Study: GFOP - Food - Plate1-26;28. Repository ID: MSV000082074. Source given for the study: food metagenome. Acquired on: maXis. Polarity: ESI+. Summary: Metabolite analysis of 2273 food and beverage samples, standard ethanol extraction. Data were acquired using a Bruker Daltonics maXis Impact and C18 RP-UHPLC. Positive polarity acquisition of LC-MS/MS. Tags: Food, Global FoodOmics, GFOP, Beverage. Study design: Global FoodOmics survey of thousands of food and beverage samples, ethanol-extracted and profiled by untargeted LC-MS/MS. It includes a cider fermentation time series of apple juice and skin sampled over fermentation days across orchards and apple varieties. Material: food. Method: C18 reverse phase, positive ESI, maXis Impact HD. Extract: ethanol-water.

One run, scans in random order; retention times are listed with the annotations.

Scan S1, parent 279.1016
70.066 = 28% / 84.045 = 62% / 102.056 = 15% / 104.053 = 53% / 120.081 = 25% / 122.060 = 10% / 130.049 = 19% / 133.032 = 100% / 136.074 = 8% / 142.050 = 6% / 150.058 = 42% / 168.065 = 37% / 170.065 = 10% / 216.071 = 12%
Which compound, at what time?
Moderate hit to gamma-Glutamylmethionine, CSCCC(N=C(O)CCC(N)C(=O)O)C(=O)O; C10H18N2O5S as [M+H]+. The formula is firmer than the structure. RT = 29 s.
Assigned peaks: 84.045: C4H6NO+; 102.056: C4H8NO2+; 104.053: C4H10NS+; 122.060: C7H8NO+; 130.049: C5H8NO3+; 133.032: C5H9O2S+; 150.058: C5H12NO2S+; 168.065: C8H10NO3+; 170.065: C8H12NOS+; 216.071: C9H14NO3S+

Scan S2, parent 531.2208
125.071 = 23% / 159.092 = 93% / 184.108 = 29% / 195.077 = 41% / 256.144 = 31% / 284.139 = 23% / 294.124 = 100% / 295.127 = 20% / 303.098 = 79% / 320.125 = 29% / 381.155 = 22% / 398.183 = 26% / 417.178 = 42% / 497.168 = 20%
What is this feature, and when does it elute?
Ion C24H31N6O8+, likely [M+H]+ of C24H30N6O8; structure open. RT = 183 s.
Assigned peaks: 125.071: C6H9N2O+; 159.092: C10H11N2+; 184.108: C8H14N3O2+; 195.077: C9H11N2O3+; 256.144: C15H18N3O+; 284.139: C16H18N3O2+; 417.178: C20H25N4O6+
Candidates for C24H30N6O8 [M+H]+, with the chance of each: 0.22 NC(=O)CC(N)C(=O)N1CCCC1C(=O)NC(Cc1c[nH]c2ccccc12)C(=O)NC(CC(=O)O)C(=O)O (in silico); 0.78 something else

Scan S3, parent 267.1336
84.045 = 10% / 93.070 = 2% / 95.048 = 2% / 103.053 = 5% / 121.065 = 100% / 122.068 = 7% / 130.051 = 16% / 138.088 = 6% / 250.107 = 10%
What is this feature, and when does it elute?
Ion C13H19N2O4+, likely [M+H]+ of C13H18N2O4; structure open. RT = 43 s.
Assigned peaks: 84.045: C4H6NO+; 103.053: C8H7+; 121.065: C8H9O+; 130.051: C5H8NO3+; 250.107: C13H16NO4+
Candidates for C13H18N2O4 [M+H]+, with the chance of each: 0.14 gamma-glutamyltyramine, NC(CCC(=O)NCCc1ccc(O)cc1)C(=O)O; 0.08 NC(=O)CCC(NCCc1ccc(O)cc1)C(=O)O; 0.78 something else

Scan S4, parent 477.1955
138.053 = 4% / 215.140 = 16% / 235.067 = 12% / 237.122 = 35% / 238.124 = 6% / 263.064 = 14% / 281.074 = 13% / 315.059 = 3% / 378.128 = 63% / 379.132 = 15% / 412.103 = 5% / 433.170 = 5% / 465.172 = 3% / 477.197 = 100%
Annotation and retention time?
Ion C20H30N4NaO8+, likely [M+Na]+ of C20H30N4O8; structure open. Likely class: Polypeptides. RT = 161 s.
Candidates for C20H30N4O8 [M+Na]+, with the chance of each: 0.23 CC(C)C(NC(=O)C1CCCN1C(=O)C(CCC(=O)O)NC(=O)C1CCC(=O)N1)C(=O)O (in silico); 0.77 something else

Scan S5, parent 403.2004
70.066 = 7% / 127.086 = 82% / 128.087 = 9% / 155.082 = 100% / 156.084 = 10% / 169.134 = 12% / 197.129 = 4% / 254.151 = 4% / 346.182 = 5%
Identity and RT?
Ion C17H31N4O5S+, likely [M+H]+ of C17H30N4O5S; structure open. Likely class: Polypeptides. RT = 120 s.
Assigned peaks: 70.066: C4H8N+; 127.086: C6H11N2O+; 155.082: C7H11N2O2+; 169.134: C9H17N2O+; 197.129: C10H17N2O2+; 346.182: C15H28N3O4S+
Candidates for C17H30N4O5S [M+H]+, with the chance of each: 0.20 CSCCC(NC(=O)C(NC(=O)C1CCCN1C(=O)CN)C(C)C)C(=O)O (in silico); 0.80 something else

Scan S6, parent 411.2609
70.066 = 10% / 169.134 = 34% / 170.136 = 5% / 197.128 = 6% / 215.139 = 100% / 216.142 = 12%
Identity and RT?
Ion C20H35N4O5+, likely [M+H]+ of C20H34N4O5; structure open. RT = 179 s.
Assigned peaks: 70.066: C4H8N+; 169.134: C9H17N2O+; 197.128: C10H17N2O2+; 215.139: C10H19N2O3+
Candidates for C20H34N4O5 [M+H]+, with the chance of each: 0.17 CC(C)C(NC(=O)C1CCCN1C(=O)C(NC(=O)C1CCCN1)C(C)C)C(=O)O (in silico); 0.04 CC(C)C(NC(=O)C1CCCN1)C(=O)OC(=O)C(NC(=O)C1CCCN1)C(C)C; 0.79 something else

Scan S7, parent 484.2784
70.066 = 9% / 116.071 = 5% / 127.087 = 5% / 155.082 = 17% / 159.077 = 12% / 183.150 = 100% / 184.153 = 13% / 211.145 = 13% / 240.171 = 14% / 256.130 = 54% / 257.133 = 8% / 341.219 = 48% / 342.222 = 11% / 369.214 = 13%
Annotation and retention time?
Ion C22H38N5O7+, likely [M+H]+ of C22H37N5O7; structure open. Likely class: Polypeptides. RT = 200 s.
Assigned peaks: 70.066: C4H8N+; 116.071: C5H10NO2+; 127.087: C6H11N2O+; 155.082: C7H11N2O2+; 159.077: C6H11N2O3+; 183.150: C10H19N2O+; 211.145: C11H19N2O2+; 240.171: C12H22N3O2+; 256.130: C11H18N3O4+; 369.214: C17H29N4O5+

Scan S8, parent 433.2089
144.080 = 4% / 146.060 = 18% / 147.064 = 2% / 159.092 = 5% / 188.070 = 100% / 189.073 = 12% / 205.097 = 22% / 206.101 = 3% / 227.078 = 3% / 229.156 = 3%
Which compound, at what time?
Ion C21H29N4O6+, likely [M+H]+ of C21H28N4O6; structure open. RT = 60 s.
Assigned peaks: 146.060: C9H8NO+; 159.092: C10H11N2+; 188.070: C11H10NO2+; 205.097: C11H13N2O2+

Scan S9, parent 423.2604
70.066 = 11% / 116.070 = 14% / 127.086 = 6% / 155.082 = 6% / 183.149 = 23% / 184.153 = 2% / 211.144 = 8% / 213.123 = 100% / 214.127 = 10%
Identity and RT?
Ion C21H35N4O5+, likely [M+H]+ of C21H34N4O5; structure open. RT = 155 s.
Assigned peaks: 70.066: C4H8N+; 116.070: C5H10NO2+; 127.086: C6H11N2O+; 155.082: C7H11N2O2+; 183.149: C10H19N2O+; 211.144: C11H19N2O2+; 213.123: C10H17N2O3+
Candidates for C21H34N4O5 [M+H]+, with the chance of each: 0.08 CCC(C)C(NC(=O)C1CCCN1)C(=O)N1CCCC1C(=O)N1CCCC1C(=O)O (in silico); 0.04 CC(C)CC(NC(=O)C1CCCN1)C(=O)N1CCCC1C(=O)N1CCCC1C(=O)O (in silico); 0.88 something else

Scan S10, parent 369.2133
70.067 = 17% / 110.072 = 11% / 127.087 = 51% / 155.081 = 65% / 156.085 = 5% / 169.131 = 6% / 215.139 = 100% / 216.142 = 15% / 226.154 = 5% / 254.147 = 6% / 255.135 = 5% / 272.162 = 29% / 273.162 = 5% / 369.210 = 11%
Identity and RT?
Ion C17H29N4O5+, likely [M+H]+ of C17H28N4O5; structure open. Likely class: Polypeptides. RT = 64 s.
Assigned peaks: 70.067: C4H8N+; 110.072: C5H8N3+; 127.087: C6H11N2O+; 155.081: C7H11N2O2+; 215.139: C10H19N2O3+; 226.154: C11H20N3O2+; 254.147: C12H20N3O3+; 255.135: C12H19N2O4+; 272.162: C12H22N3O4+; 273.162: C16H21N2O2+; 369.210: precursor
Candidates for C17H28N4O5 [M+H]+, with the chance of each: 0.20 CC(C)C(NC(=O)C1CCCN1C(=O)CNC(=O)C1CCCN1)C(=O)O (in silico); 0.80 something else

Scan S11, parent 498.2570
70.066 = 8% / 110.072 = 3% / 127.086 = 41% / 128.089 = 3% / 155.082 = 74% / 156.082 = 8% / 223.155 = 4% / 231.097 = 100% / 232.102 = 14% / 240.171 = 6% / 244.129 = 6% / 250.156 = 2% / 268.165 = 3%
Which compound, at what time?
Ion formula C22H36N5O8+; adduct and structure open. RT = 185 s.
Assigned peaks: 70.066: C4H8N+; 127.086: C6H11N2O+; 155.082: C7H11N2O2+; 231.097: C9H15N2O5+; 240.171: C12H22N3O2+; 244.129: C10H18N3O4+

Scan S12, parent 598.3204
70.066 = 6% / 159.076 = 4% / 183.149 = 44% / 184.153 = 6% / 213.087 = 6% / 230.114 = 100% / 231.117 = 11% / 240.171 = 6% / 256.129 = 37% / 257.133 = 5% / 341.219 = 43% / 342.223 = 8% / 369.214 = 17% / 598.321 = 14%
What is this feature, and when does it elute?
Ion C26H44N7O9+, likely [M+H]+ of C26H43N7O9; structure open. Likely class: Polypeptides. RT = 180 s.
Assigned peaks: 70.066: C4H8N+; 183.149: C10H19N2O+; 240.171: C12H22N3O2+; 598.321: precursor
Candidates for C26H43N7O9 [M+H]+, with the chance of each: 0.15 CCC(C)C(NC(=O)C1CCCN1C(=O)CNC(=O)C(N)C(C)O)C(=O)N1CCCC1C(=O)NC(CC(N)=O)C(=O)O (in silico); 0.85 something else

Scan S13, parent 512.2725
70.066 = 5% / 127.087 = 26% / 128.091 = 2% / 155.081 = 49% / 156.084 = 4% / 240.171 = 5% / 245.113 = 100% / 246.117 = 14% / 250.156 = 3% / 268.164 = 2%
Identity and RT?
Ion formula C23H38N5O8+; adduct and structure open. Likely class: Polypeptides. RT = 187 s.
Assigned peaks: 70.066: C4H8N+; 127.087: C6H11N2O+; 155.081: C7H11N2O2+; 240.171: C12H22N3O2+; 245.113: C10H17N2O5+

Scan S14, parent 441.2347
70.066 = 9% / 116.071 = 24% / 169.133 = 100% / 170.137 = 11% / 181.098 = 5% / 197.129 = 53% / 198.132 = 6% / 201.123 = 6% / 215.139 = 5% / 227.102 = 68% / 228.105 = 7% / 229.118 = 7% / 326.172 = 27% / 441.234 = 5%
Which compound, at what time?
Ion C20H33N4O7+, likely [M+H]+ of C20H32N4O7; structure open. Likely class: Polypeptides. RT = 67 s.
Assigned peaks: 70.066: C4H8N+; 116.071: C5H10NO2+; 169.133: C9H17N2O+; 181.098: C9H13N2O2+; 197.129: C10H17N2O2+; 201.123: C9H17N2O3+; 215.139: C10H19N2O3+; 227.102: C10H15N2O4+; 229.118: C10H17N2O4+; 326.172: C15H24N3O5+; 441.234: precursor
Candidates for C20H32N4O7 [M+H]+, with the chance of each: 0.22 CC(C)C(NC(=O)C1CCCN1)C(=O)NC(CCC(=O)O)C(=O)N1CCCC1C(=O)O (in silico); 0.78 something else

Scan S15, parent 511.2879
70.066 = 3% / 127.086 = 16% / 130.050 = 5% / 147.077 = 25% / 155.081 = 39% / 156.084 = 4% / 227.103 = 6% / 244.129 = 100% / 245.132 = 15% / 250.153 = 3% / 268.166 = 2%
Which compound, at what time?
Ion formula C23H39N6O7+; adduct and structure open. Likely class: Polypeptides. RT = 169 s.
Assigned peaks: 127.086: C6H11N2O+; 130.050: C5H8NO3+; 147.077: C5H11N2O3+; 155.081: C7H11N2O2+; 244.129: C10H18N3O4+

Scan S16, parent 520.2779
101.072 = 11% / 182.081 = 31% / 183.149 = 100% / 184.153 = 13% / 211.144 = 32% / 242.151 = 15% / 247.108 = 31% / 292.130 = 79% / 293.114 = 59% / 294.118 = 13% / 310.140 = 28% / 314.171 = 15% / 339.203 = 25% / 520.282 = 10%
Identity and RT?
Ion C25H38N5O7+, likely [M+H]+ of C25H37N5O7; structure open. Likely class: Polypeptides. RT = 188 s.
Assigned peaks: 101.072: C4H9N2O+; 182.081: C9H12NO3+; 183.149: C10H19N2O+; 211.144: C11H19N2O2+; 242.151: C11H20N3O3+; 247.108: C13H15N2O3+; 292.130: C14H18N3O4+; 293.114: C14H17N2O5+; 520.282: precursor
Candidates for C25H37N5O7 [M+H]+, with the chance of each: 0.07 CC(C)CC(NC(=O)C1CCCN1)C(=O)NC(CCC(N)=O)C(=O)NC(Cc1ccc(O)cc1)C(=O)O (in silico); 0.07 CCC(C)C(NC(=O)C1CCCN1)C(=O)NC(CCC(N)=O)C(=O)NC(Cc1ccc(O)cc1)C(=O)O (in silico); 0.86 something else

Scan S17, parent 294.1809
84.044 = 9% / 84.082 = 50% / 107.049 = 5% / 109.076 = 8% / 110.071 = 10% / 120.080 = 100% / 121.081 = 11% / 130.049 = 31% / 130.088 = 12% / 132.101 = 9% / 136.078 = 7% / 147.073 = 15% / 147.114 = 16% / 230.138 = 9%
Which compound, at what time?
Ion C15H24N3O3+, likely [M+H]+ of C15H23N3O3; structure open. RT = 26 s.
Assigned peaks: 84.044: C4H6NO+; 84.082: C5H10N+; 107.049: C7H7O+; 109.076: C6H9N2+; 110.071: C5H8N3+; 120.080: C8H10N+; 130.049: C5H8NO3+; 130.088: C6H12NO2+; 132.101: C6H14NO2+; 147.114: C6H15N2O2+
Candidates for C15H23N3O3 [M+H]+, with the chance of each: 0.47 Lysylphenylalanine, NCCCCC(N)C(=O)NC(Cc1ccccc1)C(=O)O; 0.11 phenylalanyllysine, NCCCCC(NC(=O)C(N)Cc1ccccc1)C(=O)O; 0.42 something else

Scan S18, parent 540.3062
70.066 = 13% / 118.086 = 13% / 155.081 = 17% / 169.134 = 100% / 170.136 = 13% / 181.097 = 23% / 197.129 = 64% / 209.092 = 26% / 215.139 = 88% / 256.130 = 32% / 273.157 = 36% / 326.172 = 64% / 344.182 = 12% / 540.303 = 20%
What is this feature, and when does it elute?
Ion C25H42N5O8+, likely [M+H]+ of C25H41N5O8; structure open. RT = 180 s.
Assigned peaks: 70.066: C4H8N+; 118.086: C5H12NO2+; 155.081: C7H11N2O2+; 169.134: C9H17N2O+; 181.097: C9H13N2O2+; 197.129: C10H17N2O2+; 209.092: C10H13N2O3+; 215.139: C10H19N2O3+; 256.130: C11H18N3O4+; 326.172: C15H24N3O5+; 540.303: precursor
Candidates for C25H41N5O8 [M+H]+, with the chance of each: 0.10 CC(C)C(NC(=O)C1CCCN1C(=O)C(CCC(=O)O)NC(=O)C(NC(=O)C1CCCN1)C(C)C)C(=O)O (in silico); 0.90 something else

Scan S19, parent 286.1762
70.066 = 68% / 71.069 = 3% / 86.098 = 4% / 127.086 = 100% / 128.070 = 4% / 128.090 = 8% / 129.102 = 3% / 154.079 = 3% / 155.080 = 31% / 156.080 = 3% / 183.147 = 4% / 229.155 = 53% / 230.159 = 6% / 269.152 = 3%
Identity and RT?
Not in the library, but it fragments like diprotin A (CCC(C)C(N)C(=O)N1CCCC1C(=O)NC(C(=O)O)C(C)CC) offset by -56.0626 = -C4H8. Ion C13H24N3O4+, neutral C13H23N3O4. The formula is firmer than the structure. RT = 64 s.
Assigned peaks: 70.066: C4H8N+; 86.098: C5H12N+; 127.086: C6H11N2O+; 129.102: C6H13N2O+; 155.080: C7H11N2O2+; 229.155: C11H21N2O3+

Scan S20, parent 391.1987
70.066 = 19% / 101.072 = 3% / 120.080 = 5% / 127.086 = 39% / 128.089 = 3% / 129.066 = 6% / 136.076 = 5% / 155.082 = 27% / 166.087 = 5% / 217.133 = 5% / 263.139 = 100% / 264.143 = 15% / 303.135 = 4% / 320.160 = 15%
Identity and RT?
Ion C19H27N4O5+, likely [M+H]+ of C19H26N4O5; structure open. Likely class: Polypeptides. RT = 192 s.
Assigned peaks: 70.066: C4H8N+; 120.080: C8H10N+; 127.086: C6H11N2O+; 129.066: C5H9N2O2+; 136.076: C8H10NO+; 155.082: C7H11N2O2+; 166.087: C9H12NO2+; 217.133: C13H17N2O+; 263.139: C14H19N2O3+; 320.160: C16H22N3O4+
Candidates for C19H26N4O5 [M+H]+, with the chance of each: 0.22 CC(N)C(=O)NCC(=O)N1CCCC1C(=O)NC(Cc1ccccc1)C(=O)O (in silico); 0.78 something else

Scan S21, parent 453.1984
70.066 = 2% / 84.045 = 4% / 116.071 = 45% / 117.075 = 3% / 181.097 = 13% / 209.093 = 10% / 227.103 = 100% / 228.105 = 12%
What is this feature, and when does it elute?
Ion formula C20H29N4O8+; adduct and structure open. RT = 37 s.
Assigned peaks: 84.045: C4H6NO+; 116.071: C5H10NO2+; 181.097: C9H13N2O2+; 209.093: C10H13N2O3+; 227.103: C10H15N2O4+

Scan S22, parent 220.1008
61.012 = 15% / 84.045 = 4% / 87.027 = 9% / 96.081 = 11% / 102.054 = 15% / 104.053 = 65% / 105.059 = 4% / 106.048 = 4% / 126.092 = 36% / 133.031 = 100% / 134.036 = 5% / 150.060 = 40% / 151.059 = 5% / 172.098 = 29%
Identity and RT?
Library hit: Met-C4:0; C9H17NO3S; [M+H]+; CCCC(=O)NC(CCSC)C(=O)O. Isomers are not excluded. RT = 208 s.
Assigned peaks: 84.045: C4H6NO+; 87.027: C4H7S+; 96.081: C6H10N+; 102.054: C4H8NO2+; 104.053: C4H10NS+; 106.048: C3H8NO3+; 126.092: C7H12NO+; 133.031: C5H9O2S+; 150.060: C5H12NO2S+; 172.098: C8H14NO3+

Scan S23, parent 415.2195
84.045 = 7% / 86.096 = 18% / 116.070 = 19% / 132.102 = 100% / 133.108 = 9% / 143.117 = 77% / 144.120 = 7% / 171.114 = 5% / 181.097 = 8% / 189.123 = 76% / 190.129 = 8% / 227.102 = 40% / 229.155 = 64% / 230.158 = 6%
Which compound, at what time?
Ion C18H31N4O7+, likely [M+H]+ of C18H30N4O7; structure open. RT = 39 s.
Assigned peaks: 84.045: C4H6NO+; 86.096: C5H12N+; 116.070: C5H10NO2+; 132.102: C6H14NO2+; 143.117: C7H15N2O+; 171.114: C8H15N2O2+; 181.097: C9H13N2O2+; 189.123: C8H17N2O3+; 227.102: C10H15N2O4+; 229.155: C11H21N2O3+

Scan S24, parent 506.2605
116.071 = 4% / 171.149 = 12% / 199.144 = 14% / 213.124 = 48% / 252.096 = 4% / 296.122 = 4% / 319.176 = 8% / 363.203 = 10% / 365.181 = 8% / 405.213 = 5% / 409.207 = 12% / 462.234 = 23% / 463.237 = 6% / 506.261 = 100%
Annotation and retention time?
Ion C22H37N5NaO7+, likely [M+Na]+ of C22H37N5O7; structure open. Likely class: Polypeptides. This ion alone may not settle the call. RT = 201 s.
Assigned peaks: 116.071: C5H10NO2+; 171.149: C9H19N2O+; 506.261: precursor

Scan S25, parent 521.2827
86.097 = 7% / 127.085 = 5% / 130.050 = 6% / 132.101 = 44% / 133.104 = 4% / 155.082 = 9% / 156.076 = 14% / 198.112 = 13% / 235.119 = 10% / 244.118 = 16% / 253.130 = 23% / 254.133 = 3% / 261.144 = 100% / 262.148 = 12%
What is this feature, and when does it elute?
Ion formula C22H41N4O10+; adduct and structure open. RT = 69 s.
Assigned peaks: 86.097: C5H12N+; 127.085: C6H11N2O+; 130.050: C5H8NO3+; 132.101: C6H14NO2+; 155.082: C7H11N2O2+; 156.076: C6H10N3O2+; 198.112: C10H16NO3+; 244.118: C11H18NO5+; 261.144: C11H21N2O5+

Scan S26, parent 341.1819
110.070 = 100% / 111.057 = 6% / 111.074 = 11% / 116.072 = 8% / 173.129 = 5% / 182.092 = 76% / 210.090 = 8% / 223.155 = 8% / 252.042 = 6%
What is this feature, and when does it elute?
Ion C15H25N4O5+, likely [M+H]+ of C15H24N4O5; structure open. RT = 104 s.
Assigned peaks: 110.070: C5H8N3+; 111.057: C5H7N2O+; 116.072: C5H10NO2+; 173.129: C8H17N2O2+; 182.092: C8H12N3O2+; 210.090: C14H12NO+
Candidates for C15H24N4O5 [M+H]+, with the chance of each: 0.09 CC(C)CC(NC(=O)C(Cc1cnc[nH]1)NC(=O)C(C)O)C(=O)O (in silico); 0.03 CCC(C)C(NC(=O)C(Cc1cnc[nH]1)NC(=O)C(C)O)C(=O)O (in silico); 0.88 something else

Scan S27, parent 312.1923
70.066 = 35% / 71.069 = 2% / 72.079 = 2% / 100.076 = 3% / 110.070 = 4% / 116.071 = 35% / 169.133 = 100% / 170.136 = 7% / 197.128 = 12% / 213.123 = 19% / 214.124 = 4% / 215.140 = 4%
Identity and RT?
Ion C15H26N3O4+, likely [M+H]+ of C15H25N3O4; structure open. RT = 57 s.
Assigned peaks: 70.066: C4H8N+; 110.070: C5H8N3+; 116.071: C5H10NO2+; 169.133: C9H17N2O+; 197.128: C10H17N2O2+; 213.123: C10H17N2O3+
Candidates for C15H25N3O4 [M+H]+, with the chance of each: 0.48 Pro-Val-Pro, CC(C)C(NC(=O)C1CCCN1)C(=O)N1CCCC1C(=O)O; 0.11 Val-pro-pro, CC(C)C(N)C(=O)N1CCCC1C(=O)N1CCCC1C(=O)O; 0.41 something else

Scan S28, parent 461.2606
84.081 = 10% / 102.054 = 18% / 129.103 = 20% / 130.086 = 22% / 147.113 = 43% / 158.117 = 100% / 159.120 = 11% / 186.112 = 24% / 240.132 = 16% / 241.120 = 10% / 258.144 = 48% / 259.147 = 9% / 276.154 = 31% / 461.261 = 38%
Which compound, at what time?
Ion C20H37N4O8+, likely [M+H]+ of C20H36N4O8; structure open. Likely class: Polypeptides. RT = 102 s.
Assigned peaks: 84.081: C5H10N+; 102.054: C4H8NO2+; 129.103: C6H13N2O+; 130.086: C6H12NO2+; 147.113: C6H15N2O2+; 158.117: C8H16NO2+; 186.112: C9H16NO3+; 240.132: C11H18N3O3+; 258.144: C11H20N3O4+; 276.154: C11H22N3O5+; 461.261: precursor
Candidates for C20H36N4O8 [M+H]+, with the chance of each: 0.07 CCC(C)C(NC(=O)C(C)O)C(=O)NC(CCC(=O)O)C(=O)NC(CCCCN)C(=O)O (in silico); 0.05 CC(C)CC(NC(=O)C(C)O)C(=O)NC(CCC(=O)O)C(=O)NC(CCCCN)C(=O)O (in silico); 0.88 something else

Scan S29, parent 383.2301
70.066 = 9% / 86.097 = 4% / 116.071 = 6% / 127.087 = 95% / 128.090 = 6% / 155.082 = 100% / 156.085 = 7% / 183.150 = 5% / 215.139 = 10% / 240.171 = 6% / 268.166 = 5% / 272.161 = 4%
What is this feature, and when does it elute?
Ion C18H31N4O5+, likely [M+H]+ of C18H30N4O5; structure open. RT = 191 s.
Assigned peaks: 70.066: C4H8N+; 86.097: C5H12N+; 116.071: C5H10NO2+; 127.087: C6H11N2O+; 155.082: C7H11N2O2+; 183.150: C10H19N2O+; 215.139: C10H19N2O3+; 240.171: C12H22N3O2+; 268.166: C13H22N3O3+
Candidates for C18H30N4O5 [M+H]+, with the chance of each: 0.21 CCC(C)C(NC(=O)C1CCCN1C(=O)CN)C(=O)N1CCCC1C(=O)O; 0.08 CC(C)CC(NC(=O)C1CCCN1C(=O)CN)C(=O)N1CCCC1C(=O)O (in silico); 0.71 something else

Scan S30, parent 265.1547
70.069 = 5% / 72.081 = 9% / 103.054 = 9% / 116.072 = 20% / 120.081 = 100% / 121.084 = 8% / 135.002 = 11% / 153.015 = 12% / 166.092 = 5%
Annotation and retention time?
Ion C14H21N2O3+, likely [M+H]+ of C14H20N2O3; structure open. RT = 133 s.
Assigned peaks: 72.081: C4H10N+; 103.054: C8H7+; 116.072: C5H10NO2+; 120.081: C8H10N+
Candidates for C14H20N2O3 [M+H]+, with the chance of each: 0.11 Phenylalanylvaline, CC(C)C(NC(=O)C(N)Cc1ccccc1)C(=O)O; 0.04 Valylphenylalanine, CC(C)C(N)C(=O)NC(Cc1ccccc1)C(=O)O; 0.85 something else

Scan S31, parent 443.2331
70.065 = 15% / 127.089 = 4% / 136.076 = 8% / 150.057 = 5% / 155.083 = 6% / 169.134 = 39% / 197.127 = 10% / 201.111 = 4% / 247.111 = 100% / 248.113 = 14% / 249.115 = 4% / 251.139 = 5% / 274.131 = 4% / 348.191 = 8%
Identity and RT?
Ion C20H35N4O5S+, likely [M+H]+ of C20H34N4O5S; structure open. Likely class: Polypeptides. RT = 184 s.
Assigned peaks: 70.065: C4H8N+; 136.076: C8H10NO+; 150.057: C5H12NO2S+; 155.083: C7H11N2O2+; 169.134: C9H17N2O+; 197.127: C10H17N2O2+
Candidates for C20H34N4O5S [M+H]+, with the chance of each: 0.21 CSCCC(NC(=O)C1CCCN1C(=O)C(NC(=O)C1CCCN1)C(C)C)C(=O)O (in silico); 0.79 something else
